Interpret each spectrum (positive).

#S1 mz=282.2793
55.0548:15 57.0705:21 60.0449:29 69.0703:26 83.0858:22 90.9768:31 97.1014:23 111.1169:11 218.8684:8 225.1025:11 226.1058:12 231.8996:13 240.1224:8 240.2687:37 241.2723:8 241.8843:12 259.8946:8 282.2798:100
The ion is C18H36NO+. Retention time: 8.2 min.
Peaks: 55.0548 C4H7+; 57.0705 C4H9+; 60.0449 C2H6NO+; 69.0703 C5H9+; 83.0858 C6H11+; 97.1014 C7H13+; 111.1169 C8H15+; 240.2687 C16H34N+; 282.2798 precursor

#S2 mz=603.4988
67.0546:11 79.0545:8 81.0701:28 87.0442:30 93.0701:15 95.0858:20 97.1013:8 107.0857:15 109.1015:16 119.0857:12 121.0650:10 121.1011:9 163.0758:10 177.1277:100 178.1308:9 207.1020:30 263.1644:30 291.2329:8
C38H67O5+ fits the precursor and fragments; [M+H]+ of C38H66O5. Structure not assigned. Retention time: 7.5 min.
Peaks: 67.0546 C5H7+; 79.0545 C6H7+; 81.0701 C6H9+; 87.0442 C4H7O2+; 93.0701 C7H9+; 95.0858 C7H11+; 97.1013 C7H13+; 107.0857 C8H11+; 109.1015 C8H13+; 119.0857 C9H11+; 121.0650 C8H9O+; 163.0758 C10H11O2+; 177.1277 C12H17O+; 207.1020 C12H15O3+; 263.1644 C16H23O3+; 291.2329 C19H31O2+

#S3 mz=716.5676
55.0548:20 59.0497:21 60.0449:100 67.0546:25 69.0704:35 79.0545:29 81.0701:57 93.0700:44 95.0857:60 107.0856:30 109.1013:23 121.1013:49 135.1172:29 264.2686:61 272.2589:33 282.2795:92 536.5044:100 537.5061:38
Lipid HexCer 34:1;O3 (C40H77NO9, [M+H]+); chains and positions are not fixed. Retention time: 7.6 min.
Peaks: 55.0548 C4H7+; 59.0497 C3H7O+; 60.0449 C2H6NO+; 67.0546 C5H7+; 69.0704 C5H9+; 79.0545 C6H7+; 81.0701 C6H9+; 93.0700 C7H9+; 95.0857 C7H11+; 107.0856 C8H11+; 109.1013 C8H13+; 264.2686 C18H34N+; 272.2589 C16H34NO2+; 282.2795 C18H36NO+; 536.5044 C34H66NO3+

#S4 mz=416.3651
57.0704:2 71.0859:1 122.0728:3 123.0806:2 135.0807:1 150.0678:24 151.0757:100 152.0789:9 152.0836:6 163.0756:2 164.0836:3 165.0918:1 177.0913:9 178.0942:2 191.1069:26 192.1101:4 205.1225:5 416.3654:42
No confident match or formula. Retention time: 8.0 min.

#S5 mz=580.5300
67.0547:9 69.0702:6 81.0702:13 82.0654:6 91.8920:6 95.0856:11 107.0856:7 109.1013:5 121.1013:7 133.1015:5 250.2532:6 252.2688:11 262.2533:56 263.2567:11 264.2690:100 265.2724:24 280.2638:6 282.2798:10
C36H70NO4+; most likely C36H69NO4 as [M+H]+. No structure assigned. Likely class: Sphingolipids. Retention time: 7.5 min.
Peaks: 67.0547 C5H7+; 69.0702 C5H9+; 81.0702 C6H9+; 82.0654 C5H8N+; 95.0856 C7H11+; 107.0856 C8H11+; 109.1013 C8H13+; 250.2532 C17H32N+; 252.2688 C17H34N+; 262.2533 C18H32N+; 264.2690 C18H34N+; 280.2638 C18H34NO+; 282.2798 C18H36NO+

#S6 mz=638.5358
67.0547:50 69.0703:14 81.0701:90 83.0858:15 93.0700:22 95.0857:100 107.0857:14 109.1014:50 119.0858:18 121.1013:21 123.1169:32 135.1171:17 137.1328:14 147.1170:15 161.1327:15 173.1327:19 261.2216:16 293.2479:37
C38H72NO6+; most likely C38H68O6 as [M+NH4]+. No structure assigned. Retention time: 7.5 min.
Peaks: 67.0547 C5H7+; 69.0703 C5H9+; 81.0701 C6H9+; 83.0858 C6H11+; 93.0700 C7H9+; 95.0857 C7H11+; 107.0857 C8H11+; 109.1014 C8H13+; 119.0858 C9H11+; 123.1169 C9H15+; 137.1328 C10H17+; 147.1170 C11H15+; 161.1327 C12H17+; 173.1327 C13H17+; 261.2216 C18H29O+; 293.2479 C19H33O2+

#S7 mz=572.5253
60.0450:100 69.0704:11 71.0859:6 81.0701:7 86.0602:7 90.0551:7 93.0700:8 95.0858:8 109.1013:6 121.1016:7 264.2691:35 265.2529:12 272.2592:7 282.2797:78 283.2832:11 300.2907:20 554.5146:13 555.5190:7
The ion is C34H70NO5+. Likely class: Sphingolipids. Retention time: 8.1 min.
Peaks: 60.0450 C2H6NO+; 69.0704 C5H9+; 71.0859 C5H11+; 81.0701 C6H9+; 86.0602 C4H8NO+; 90.0551 C3H8NO2+; 93.0700 C7H9+; 95.0858 C7H11+; 109.1013 C8H13+; 264.2691 C18H34N+; 265.2529 C18H33O+; 272.2592 C16H34NO2+; 282.2797 C18H36NO+; 300.2907 C18H38NO2+; 554.5146 C34H68NO4+

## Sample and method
Sample origin: Mus musculus
Acquired on: Q Exactive
Method: C18 positive mode DDA Q Exactive
Material: feces
Title: Maternal Infant Mouse Antibiotics
